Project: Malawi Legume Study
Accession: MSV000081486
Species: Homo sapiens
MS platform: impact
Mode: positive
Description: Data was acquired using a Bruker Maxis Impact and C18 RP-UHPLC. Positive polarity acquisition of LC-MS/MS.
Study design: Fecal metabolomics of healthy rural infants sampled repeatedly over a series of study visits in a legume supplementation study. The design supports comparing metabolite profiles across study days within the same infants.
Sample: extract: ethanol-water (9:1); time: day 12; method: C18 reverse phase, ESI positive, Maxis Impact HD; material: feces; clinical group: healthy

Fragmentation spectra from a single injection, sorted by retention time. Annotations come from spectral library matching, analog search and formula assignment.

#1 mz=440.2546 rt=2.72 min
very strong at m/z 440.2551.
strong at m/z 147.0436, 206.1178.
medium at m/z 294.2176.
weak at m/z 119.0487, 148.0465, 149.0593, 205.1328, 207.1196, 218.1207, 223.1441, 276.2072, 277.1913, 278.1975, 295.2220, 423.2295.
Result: Ion formula C25H34N3O4+; adduct and structure open. (p = 1.00).
Fragment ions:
119.0487: C8H7O+
147.0436: C9H7O2+
149.0593: C9H9O2+
205.1328: C12H17N2O+
206.1178: C12H16NO2+
223.1441: C12H19N2O2+
276.2072: C16H26N3O+
277.1913: C16H25N2O2+
294.2176: C16H28N3O2+
423.2295: C25H31N2O4+ loss of NH3
440.2551: C25H34N3O4+ precursor

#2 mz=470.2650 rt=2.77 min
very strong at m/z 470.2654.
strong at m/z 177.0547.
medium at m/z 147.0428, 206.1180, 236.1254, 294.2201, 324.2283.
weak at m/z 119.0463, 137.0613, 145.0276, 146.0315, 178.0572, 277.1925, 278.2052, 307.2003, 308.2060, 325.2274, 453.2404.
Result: C26H36N3O5+; most likely C26H35N3O5 as [M+H]+. No structure assigned. Class: Cinnamic acids and derivatives. (p = 0.97).
Fragment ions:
145.0276: C9H5O2+
177.0547: C10H9O3+
206.1180: C12H16NO2+
236.1254: C8H18N3O5+
278.2052: C12H28N3O4+
294.2201: C21H28N+
307.2003: C17H27N2O3+
324.2283: C17H30N3O3+
325.2274: C21H29N2O+
453.2404: C26H33N2O5+ loss of NH3
470.2654: C26H36N3O5+ precursor

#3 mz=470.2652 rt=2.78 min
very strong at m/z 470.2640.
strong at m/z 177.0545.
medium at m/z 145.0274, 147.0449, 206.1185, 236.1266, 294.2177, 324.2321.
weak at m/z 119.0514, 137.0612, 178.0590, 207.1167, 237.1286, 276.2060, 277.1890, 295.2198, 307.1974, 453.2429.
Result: C26H36N3O5+; most likely C26H35N3O5 as [M+H]+. No structure assigned. (p = 0.98).
Fragment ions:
145.0274: C9H5O2+
147.0449: C9H7O2+
177.0545: C10H9O3+
206.1185: C12H16NO2+
207.1167: C16H15+
236.1266: C13H18NO3+
276.2060: C16H26N3O+
277.1890: C16H25N2O2+
294.2177: C16H28N3O2+
324.2321: C22H30NO+
470.2640: C26H36N3O5+ precursor

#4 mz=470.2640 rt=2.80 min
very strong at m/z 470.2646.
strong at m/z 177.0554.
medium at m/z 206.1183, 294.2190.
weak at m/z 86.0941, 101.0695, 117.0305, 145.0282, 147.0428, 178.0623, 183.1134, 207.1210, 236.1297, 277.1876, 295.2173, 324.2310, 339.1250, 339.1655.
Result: C26H36N3O5+; most likely C26H35N3O5 as [M+H]+. No structure assigned. Class: Cinnamic acids and derivatives. (p = 0.94).
Fragment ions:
101.0695: C4H9N2O+
117.0305: C3H5N2O3+
145.0282: C9H5O2+
177.0554: C10H9O3+
183.1134: C9H15N2O2+
206.1183: C12H16NO2+
295.2173: C20H27N2+
324.2310: C22H30NO+
470.2646: C26H36N3O5+ precursor

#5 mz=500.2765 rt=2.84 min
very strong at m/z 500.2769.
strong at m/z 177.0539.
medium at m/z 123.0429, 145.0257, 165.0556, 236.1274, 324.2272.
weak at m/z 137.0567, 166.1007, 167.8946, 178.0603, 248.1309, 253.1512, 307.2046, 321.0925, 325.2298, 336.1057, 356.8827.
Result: C27H38N3O6+; most likely C27H37N3O6 as [M+H]+. No structure assigned. Class: Phenols. (p = 0.98).
Fragment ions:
137.0567: C3H9N2O4+
165.0556: C9H9O3+
177.0539: C10H9O3+
178.0603: C8H8N3O2+
236.1274: C13H18NO3+
307.2046: C22H27O+
324.2272: C17H30N3O3+
500.2769: C27H38N3O6+ precursor
Ranked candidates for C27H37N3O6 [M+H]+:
COc1cc(C=CC(=O)NCCCCNCCCCNC(=O)CCc2ccc(O)c(O)c2)ccc1O (in silico): 0.14
COc1cc(C=CC(=O)NCCCCNCCCNC(=O)CCc2ccc(O)c(OC)c2)ccc1O (in silico): 0.09
other: 0.77

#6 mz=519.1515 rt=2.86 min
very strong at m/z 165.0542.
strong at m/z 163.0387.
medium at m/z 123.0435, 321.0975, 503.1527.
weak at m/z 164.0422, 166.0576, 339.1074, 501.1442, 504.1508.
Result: C25H27O12+; most likely C25H26O12 as [M+H]+. No structure assigned. (p = 0.98).
Fragment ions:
123.0435: C7H7O2+
163.0387: C9H7O3+
165.0542: C9H9O3+
321.0975: C16H17O7+
339.1074: C16H19O8+
Ranked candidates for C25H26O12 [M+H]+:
Tungtungmadic acid, O=C(C=Cc1ccc(O)c(O)c1)OC1CC(O)(C(=O)O)CC(O)C1OC(=O)CCc1ccc(O)c(O)c1: 0.26
O=C(C=Cc1ccc(O)c(O)c1)OC1CC(O)(C(=O)O)CC(OC(=O)CCc2ccc(O)c(O)c2)C1O (in silico): 0.04
other: 0.70

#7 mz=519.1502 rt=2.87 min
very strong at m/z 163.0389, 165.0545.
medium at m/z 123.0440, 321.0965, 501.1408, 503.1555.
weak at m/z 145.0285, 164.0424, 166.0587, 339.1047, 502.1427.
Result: C25H27O12+; most likely C25H26O12 as [M+H]+. No structure assigned. (p = 1.00).
Fragment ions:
123.0440: C7H7O2+
145.0285: C9H5O2+
163.0389: C9H7O3+
165.0545: C9H9O3+
321.0965: C16H17O7+
339.1047: C16H19O8+
501.1408: C25H25O11+ loss of H2O
Ranked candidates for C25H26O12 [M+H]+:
Tungtungmadic acid, O=C(C=Cc1ccc(O)c(O)c1)OC1CC(O)(C(=O)O)CC(O)C1OC(=O)CCc1ccc(O)c(O)c1: 0.26
O=C(C=Cc1ccc(O)c(O)c1)OC1CC(O)(C(=O)O)CC(OC(=O)CCc2ccc(O)c(O)c2)C1O (in silico): 0.04
other: 0.70

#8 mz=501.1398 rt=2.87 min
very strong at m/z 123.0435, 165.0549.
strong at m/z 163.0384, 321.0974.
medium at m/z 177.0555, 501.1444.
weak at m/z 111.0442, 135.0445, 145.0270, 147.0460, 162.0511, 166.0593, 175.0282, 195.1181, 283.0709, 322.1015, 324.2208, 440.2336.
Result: Ion formula C25H25O11+; adduct and structure open. (p = 0.98).
Fragment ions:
111.0442: C6H7O2+
123.0435: C7H7O2+
135.0445: C8H7O2+
145.0270: C9H5O2+
163.0384: C9H7O3+
165.0549: C9H9O3+
177.0555: C10H9O3+
195.1181: C15H15+
321.0974: C16H17O7+
501.1444: C25H25O11+ precursor

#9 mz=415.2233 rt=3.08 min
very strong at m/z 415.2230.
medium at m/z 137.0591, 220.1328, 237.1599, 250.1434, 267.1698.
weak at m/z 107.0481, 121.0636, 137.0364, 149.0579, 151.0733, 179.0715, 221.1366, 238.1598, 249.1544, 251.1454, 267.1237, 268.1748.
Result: C23H31N2O5+; most likely C23H30N2O5 as [M+H]+. No structure assigned. Class: Phenols. (p = 0.97).
Fragment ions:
107.0481: C7H7O+
121.0636: C8H9O+
137.0591: C8H9O2+
220.1328: C13H18NO2+
237.1599: C13H21N2O2+
238.1598: C17H20N+
250.1434: C14H20NO3+
267.1237: C14H19O5+
267.1698: C14H23N2O3+
415.2230: C23H31N2O5+ precursor
Ranked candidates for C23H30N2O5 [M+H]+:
COc1cc(CCC(=O)NCCCCNC(=O)CCc2ccc(O)cc2)ccc1O (in silico): 0.20
other: 0.80

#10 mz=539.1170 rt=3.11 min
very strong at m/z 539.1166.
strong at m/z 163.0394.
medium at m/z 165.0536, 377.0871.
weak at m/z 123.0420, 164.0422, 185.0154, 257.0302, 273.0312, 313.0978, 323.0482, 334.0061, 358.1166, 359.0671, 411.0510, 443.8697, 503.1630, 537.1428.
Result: Isochlorogenic acid A, O=C(C=Cc1ccc(O)c(O)c1)OC1CC(O)(C(=O)O)CC(OC(=O)C=Cc2ccc(O)c(O)c2)C1O or a close isomer (C25H24O12, [M+Na]+). (p = 0.96).
Fragment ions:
123.0420: C5H8NaO2+
163.0394: C9H7O3+
165.0536: C9H9O3+
257.0302: C10H9O8+
377.0871: C18H17O9+
539.1166: C25H24NaO12+ precursor
Ranked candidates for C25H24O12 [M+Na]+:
3,4-di-O-caffeoylquinic acid, O=C(C=Cc1ccc(O)c(O)c1)OC1CC(O)(C(=O)O)CC(O)C1OC(=O)C=Cc1ccc(O)c(O)c1: 0.30
Isochlorogenic acid A, O=C(C=Cc1ccc(O)c(O)c1)OC1CC(O)(C(=O)O)CC(OC(=O)C=Cc2ccc(O)c(O)c2)C1O: 0.11
1,4-Dicaffeoylquinic acid, O=C(C=Cc1ccc(O)c(O)c1)OC1C(O)CC(OC(=O)C=Cc2ccc(O)c(O)c2)(C(=O)O)CC1O: 0.07
Cynarin, O=C(C=Cc1ccc(O)c(O)c1)OC1CC(OC(=O)C=Cc2ccc(O)c(O)c2)(C(=O)O)CC(O)C1O: 0.07
other: 0.45

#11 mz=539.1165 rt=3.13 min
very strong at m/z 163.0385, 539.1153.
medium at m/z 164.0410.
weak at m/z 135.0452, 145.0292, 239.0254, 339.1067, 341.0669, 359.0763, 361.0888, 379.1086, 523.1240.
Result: 3,4-di-O-caffeoylquinic acid, O=C(C=Cc1ccc(O)c(O)c1)OC1CC(O)(C(=O)O)CC(O)C1OC(=O)C=Cc1ccc(O)c(O)c1 or a close isomer (C25H24O12, [M+Na]+). (p = 0.93).
Fragment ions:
145.0292: C9H5O2+
163.0385: C9H7O3+
359.0763: C18H15O8+
539.1153: C25H24NaO12+ precursor
Ranked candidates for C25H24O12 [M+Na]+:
3,4-di-O-caffeoylquinic acid, O=C(C=Cc1ccc(O)c(O)c1)OC1CC(O)(C(=O)O)CC(O)C1OC(=O)C=Cc1ccc(O)c(O)c1: 0.29
Cynarin, O=C(C=Cc1ccc(O)c(O)c1)OC1CC(OC(=O)C=Cc2ccc(O)c(O)c2)(C(=O)O)CC(O)C1O: 0.17
Isochlorogenic acid A, O=C(C=Cc1ccc(O)c(O)c1)OC1CC(O)(C(=O)O)CC(OC(=O)C=Cc2ccc(O)c(O)c2)C1O: 0.16
1,4-Dicaffeoylquinic acid, O=C(C=Cc1ccc(O)c(O)c1)OC1C(O)CC(OC(=O)C=Cc2ccc(O)c(O)c2)(C(=O)O)CC1O: 0.09
O=C(C=Cc1ccc(O)c(O)c1)OC1CC(O)(C(=O)O)CC(O)C1OC(=O)C=Cc1cccc(O)c1O: 0.07
other: 0.22

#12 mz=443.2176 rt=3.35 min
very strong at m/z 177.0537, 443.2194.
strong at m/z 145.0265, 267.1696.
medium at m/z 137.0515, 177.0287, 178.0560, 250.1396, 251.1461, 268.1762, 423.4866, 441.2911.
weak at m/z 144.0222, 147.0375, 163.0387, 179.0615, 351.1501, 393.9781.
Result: Ion formula C24H31N2O6+; adduct and structure open. (p = 0.92).
Fragment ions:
163.0387: C9H7O3+
177.0287: C8H5N2O3+
177.0537: C10H9O3+
267.1696: C14H23N2O3+
443.2194: C24H31N2O6+ precursor

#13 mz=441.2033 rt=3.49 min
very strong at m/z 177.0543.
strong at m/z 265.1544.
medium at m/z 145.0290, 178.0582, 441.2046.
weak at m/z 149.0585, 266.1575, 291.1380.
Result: Tentative: Diferuloyl putrescine (C24H28N2O6, [M+H]+), COc1cc(C=CC(=O)NCCCCNC(=O)C=Cc2ccc(O)c(OC)c2)ccc1O, or a close isomer.
Fragment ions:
145.0290: C9H5O2+
149.0585: C9H9O2+
177.0543: C10H9O3+
265.1544: C14H21N2O3+
291.1380: C20H19O2+
441.2046: C24H29N2O6+ precursor

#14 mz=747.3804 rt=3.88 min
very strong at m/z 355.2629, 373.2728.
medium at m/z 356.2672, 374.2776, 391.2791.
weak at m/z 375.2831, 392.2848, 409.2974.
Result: C36H59O16+; most likely C36H58O16 as [M+H]+. No structure assigned. Class: Steroids and steroid derivatives. (p = 0.98).
Fragment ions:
355.2629: C24H35O2+
373.2728: C24H37O3+
409.2974: C24H41O5+
Ranked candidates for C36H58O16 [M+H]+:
CC(CCC(=O)O)C1CCC2C3C(O)CC4CC(OC5OC(C(=O)O)C(OC6OC(CO)C(O)C(O)C6O)C(O)C5O)CCC4(C)C3CC(O)C12C (in silico): 0.09
CC(CCC(=O)O)C1CCC2C3C(O)CC4CC(OC5OC(C(=O)O)C(O)C(OC6OC(CO)C(O)C(O)C6O)C5O)CCC4(C)C3CC(O)C12C (in silico): 0.07
other: 0.84

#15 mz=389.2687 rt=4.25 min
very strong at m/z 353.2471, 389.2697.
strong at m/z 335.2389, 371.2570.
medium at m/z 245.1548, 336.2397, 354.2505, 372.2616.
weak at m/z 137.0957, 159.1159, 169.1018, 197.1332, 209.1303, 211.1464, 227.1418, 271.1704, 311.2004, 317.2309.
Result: Ion formula C24H37O4+; adduct and structure open. Class: Steroids and steroid derivatives. (p = 1.00).
Fragment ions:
137.0957: C9H13O+
159.1159: C12H15+
169.1018: C13H13+
197.1332: C15H17+
211.1464: C16H19+
227.1418: C16H19O+
245.1548: C16H21O2+
271.1704: C18H23O2+
311.2004: C21H27O2+ loss of C3H10O2
335.2389: C24H31O+ loss of 3 H2O
353.2471: C24H33O2+ loss of 2 H2O
371.2570: C24H35O3+ loss of H2O
389.2697: C24H37O4+ precursor

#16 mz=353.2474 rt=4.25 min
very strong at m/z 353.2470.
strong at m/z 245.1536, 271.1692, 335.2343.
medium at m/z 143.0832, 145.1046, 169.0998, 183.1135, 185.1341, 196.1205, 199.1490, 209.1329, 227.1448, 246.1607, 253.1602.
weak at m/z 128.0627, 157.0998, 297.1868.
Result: Ion formula C24H33O2+; adduct and structure open. Class: Steroids and steroid derivatives. (p = 1.00).
Fragment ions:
157.0998: C12H13+
169.0998: C13H13+
199.1490: C15H19+
209.1329: C16H17+
245.1536: C16H21O2+
253.1602: C18H21O+
271.1692: C18H23O2+ loss of C6H10
297.1868: C20H25O2+ loss of C4H8
335.2343: C24H31O+ loss of H2O
353.2470: C24H33O2+ precursor

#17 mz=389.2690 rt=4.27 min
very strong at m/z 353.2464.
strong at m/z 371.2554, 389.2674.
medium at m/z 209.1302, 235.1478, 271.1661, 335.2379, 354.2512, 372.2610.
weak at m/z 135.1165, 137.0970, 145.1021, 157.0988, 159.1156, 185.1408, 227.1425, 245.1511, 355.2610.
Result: Ion formula C24H37O4+; adduct and structure open. Class: Steroids and steroid derivatives. (p = 1.00).
Fragment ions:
135.1165: C10H15+
137.0970: C9H13O+
145.1021: C11H13+
159.1156: C12H15+
227.1425: C16H19O+
335.2379: C24H31O+ loss of 3 H2O
353.2464: C24H33O2+ loss of 2 H2O
371.2554: C24H35O3+ loss of H2O
389.2674: C24H37O4+ precursor

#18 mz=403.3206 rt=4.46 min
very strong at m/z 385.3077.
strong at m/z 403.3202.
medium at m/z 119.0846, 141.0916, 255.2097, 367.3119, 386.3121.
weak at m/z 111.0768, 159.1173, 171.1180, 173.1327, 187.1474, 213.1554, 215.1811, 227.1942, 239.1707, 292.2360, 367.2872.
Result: Ion formula C26H43O3+; adduct and structure open. (p = 0.99).
Fragment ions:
119.0846: C9H11+
141.0916: C8H13O2+
159.1173: C12H15+
173.1327: C13H17+
187.1474: C14H19+
255.2097: C19H27+
385.3077: C26H41O2+ loss of H2O
403.3202: C26H43O3+ precursor

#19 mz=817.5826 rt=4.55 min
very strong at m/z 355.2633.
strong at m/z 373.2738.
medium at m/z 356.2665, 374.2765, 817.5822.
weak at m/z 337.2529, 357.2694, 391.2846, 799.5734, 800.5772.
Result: Ion formula C48H81O10+; adduct and structure open. (p = 1.00).
Fragment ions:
337.2529: C24H33O+
355.2633: C24H35O2+
373.2738: C24H37O3+
391.2846: C24H39O4+
799.5734: C48H79O9+ loss of H2O
817.5822: C48H81O10+ precursor
Ranked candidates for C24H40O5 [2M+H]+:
cholic acid, CC(CCC(=O)O)C1CCC2C3C(O)CC4CC(O)CCC4(C)C3CC(O)C12C: 0.30
other: 0.70

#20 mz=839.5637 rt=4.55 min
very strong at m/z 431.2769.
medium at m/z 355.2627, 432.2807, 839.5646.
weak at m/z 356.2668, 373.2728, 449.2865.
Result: Ion formula C48H80NaO10+; adduct and structure open. Class: Steroids and steroid derivatives. (p = 1.00)

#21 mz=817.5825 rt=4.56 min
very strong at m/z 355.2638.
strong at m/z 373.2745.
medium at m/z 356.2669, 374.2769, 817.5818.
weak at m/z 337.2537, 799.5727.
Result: Ion formula C48H81O10+; adduct and structure open. Class: Steroids and steroid derivatives. (p = 1.00).
Fragment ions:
337.2537: C24H33O+
355.2638: C24H35O2+
373.2745: C24H37O3+
799.5727: C48H79O9+ loss of H2O
817.5818: C48H81O10+ precursor
Ranked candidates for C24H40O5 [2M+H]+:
cholic acid, CC(CCC(=O)O)C1CCC2C3C(O)CC4CC(O)CCC4(C)C3CC(O)C12C: 0.30
other: 0.70

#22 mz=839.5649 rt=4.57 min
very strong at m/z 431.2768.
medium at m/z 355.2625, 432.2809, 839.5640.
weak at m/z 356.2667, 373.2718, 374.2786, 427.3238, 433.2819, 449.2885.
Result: Ion formula C48H80NaO10+; adduct and structure open. Class: Steroids and steroid derivatives. (p = 1.00)

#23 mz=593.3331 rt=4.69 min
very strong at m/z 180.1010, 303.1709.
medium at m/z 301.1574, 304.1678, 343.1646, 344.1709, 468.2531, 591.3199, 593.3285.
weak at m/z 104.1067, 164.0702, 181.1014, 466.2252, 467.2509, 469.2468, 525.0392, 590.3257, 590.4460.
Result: C33H45N4O6+; most likely C33H44N4O6 as [M+H]+. No structure assigned. Class: Tetrapyrroles and derivatives. (p = 0.96).
Fragment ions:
104.1067: C5H14NO+
164.0702: C9H10NO2+
180.1010: C10H14NO2+
301.1574: C22H21O+
303.1709: C17H23N2O3+
343.1646: C19H23N2O4+
467.2509: C27H35N2O5+
468.2531: C31H34NO3+
593.3285: C33H45N4O6+ precursor
Ranked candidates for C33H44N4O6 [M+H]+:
Urobilinogen, CCC1=C(C)C(Cc2[nH]c(Cc3[nH]c(CC4NC(=O)C(C)=C4CC)c(C)c3CCC(=O)O)c(CCC(=O)O)c2C)NC1=O: 0.47
CCC1=C(C)C(Cc2[nH]c(Cc3[nH]c(CC4NC(=O)C(CC)=C4C)c(C)c3CCC(=O)O)c(CCC(=O)O)c2C)NC1=O: 0.14
other: 0.39

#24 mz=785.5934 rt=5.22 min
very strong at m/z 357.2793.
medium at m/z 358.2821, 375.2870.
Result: Ion formula C48H81O8+; adduct and structure open. Class: Steroids and steroid derivatives. (p = 1.00).
Fragment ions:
357.2793: C24H37O2+
375.2870: C24H39O3+
Ranked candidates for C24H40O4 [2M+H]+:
ChenoDeoxyCholic acid, CC(CCC(=O)O)C1CCC2C3C(O)CC4CC(O)CCC4(C)C3CCC12C: 0.30
Hyodeoxycholic acid, CC(CCC(=O)O)C1CCC2C3CC(O)C4CC(O)CCC4(C)C3CCC12C: 0.06
other: 0.64

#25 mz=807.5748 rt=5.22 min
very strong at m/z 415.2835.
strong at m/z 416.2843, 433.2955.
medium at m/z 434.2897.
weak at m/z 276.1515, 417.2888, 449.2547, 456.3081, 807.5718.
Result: Ion formula C48H80NaO8+; adduct and structure open. Class: Steroids and steroid derivatives. (p = 0.97).
Fragment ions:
433.2955: C26H41O5+
449.2547: C25H37O7+
807.5718: C48H80NaO8+ precursor

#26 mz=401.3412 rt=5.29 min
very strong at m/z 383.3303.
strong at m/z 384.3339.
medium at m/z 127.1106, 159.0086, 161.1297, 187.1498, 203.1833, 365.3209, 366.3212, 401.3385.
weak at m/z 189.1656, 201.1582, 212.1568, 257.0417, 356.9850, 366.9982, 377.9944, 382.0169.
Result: Ion formula C27H45O2+; adduct and structure open. (p = 0.99).
Fragment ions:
127.1106: C8H15O+
365.3209: C27H41+ loss of 2 H2O
383.3303: C27H43O+ loss of H2O
401.3385: C27H45O2+ precursor
Ranked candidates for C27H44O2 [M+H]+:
alfacalcidol, C=C1C(=CC=C2CCCC3(C)C2CCC3C(C)CCCC(C)C)CC(O)CC1O: 0.34
cholesta-5,7-dien-3beta,25-diol, CC(CCCC(C)(C)O)C1CCC2C3=CC=C4CC(O)CCC4(C)C3CCC21C: 0.08
other: 0.58

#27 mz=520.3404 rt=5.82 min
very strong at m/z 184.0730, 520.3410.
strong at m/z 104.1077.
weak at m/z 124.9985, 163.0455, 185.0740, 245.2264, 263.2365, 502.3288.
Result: [M+H]+ of LPC 18:2, C26H50NO7P (rule-based lipid annotation).
Fragment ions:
104.1077: C5H14NO+
124.9985: C2H6O4P+
184.0730: C5H15NO4P+
245.2264: C18H29+
263.2365: C18H31O+
502.3288: C26H49NO6P+ loss of H2O
520.3410: C26H51NO7P+ precursor

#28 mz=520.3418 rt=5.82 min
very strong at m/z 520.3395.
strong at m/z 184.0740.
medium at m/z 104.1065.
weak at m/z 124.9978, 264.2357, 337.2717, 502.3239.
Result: Level 3: LPC 18:2 | C26H50NO7P | [M+H]+.
Fragment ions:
104.1065: C5H14NO+
337.2717: C21H37O3+
520.3395: C26H51NO7P+ precursor

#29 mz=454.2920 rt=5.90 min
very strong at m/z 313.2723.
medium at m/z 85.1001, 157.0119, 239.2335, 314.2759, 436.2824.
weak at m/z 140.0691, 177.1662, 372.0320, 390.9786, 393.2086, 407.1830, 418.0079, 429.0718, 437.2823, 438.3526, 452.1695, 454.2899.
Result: LPE 16:0, C21H44NO7P, [M+H]+; lysophosphatidylethanolamine by its class-specific fragments.
Fragment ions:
85.1001: C6H13+
140.0691: C7H10NO2+
313.2723: C19H37O3+
436.2824: C21H43NO6P+ loss of H2O
454.2899: C21H45NO7P+ precursor
